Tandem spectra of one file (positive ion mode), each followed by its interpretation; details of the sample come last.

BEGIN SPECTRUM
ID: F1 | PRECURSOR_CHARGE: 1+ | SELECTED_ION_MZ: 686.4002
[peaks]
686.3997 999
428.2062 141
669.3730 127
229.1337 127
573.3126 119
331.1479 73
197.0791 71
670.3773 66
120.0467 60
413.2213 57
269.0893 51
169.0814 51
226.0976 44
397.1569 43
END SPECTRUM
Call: C35H57N3NaO9+ fits the precursor and fragments; [M+Na]+ of C35H57N3O9. Structure not assigned. tR 3.1 min.
Peak assignments: m/z 686.3997 precursor; m/z 670.3773 C35H55N2NaO9+•; m/z 669.3730 C35H54N2NaO9+ (NH3 lost); m/z 573.3126 C29H46N2NaO8+ (C6H11NO lost); m/z 413.2213 C24H31NO5+•; m/z 397.1569 C16H26N2NaO8+; m/z 269.0893 C13H14N2NaO3+; m/z 229.1337 C14H17N2O+; m/z 226.0976 C13H12N3O+; m/z 197.0791 C8H14NaO4+; m/z 169.0814 C4H13N2O5+

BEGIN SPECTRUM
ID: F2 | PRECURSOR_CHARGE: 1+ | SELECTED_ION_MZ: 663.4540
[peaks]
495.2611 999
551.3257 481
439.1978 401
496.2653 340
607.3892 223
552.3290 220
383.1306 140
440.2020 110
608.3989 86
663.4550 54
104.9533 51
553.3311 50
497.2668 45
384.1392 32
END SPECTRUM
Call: Ion C42H64O4P+; neutral C42H63O4P, RDBE 12; structure open. tR 8.4 min.
Peak assignments: m/z 663.4550 precursor; m/z 607.3892 C38H56O4P+ (C4H8 lost); m/z 551.3257 C34H48O4P+ (C8H16 lost)

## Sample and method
Organism: Paenibacillus
Acquired on: impact HD
Medium: BHI
Treatment: no additive
Material: bacterial culture extract
Time: 96 h
Title: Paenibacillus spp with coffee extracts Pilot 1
Tags: Paenibacillus, Coffee
MassIVE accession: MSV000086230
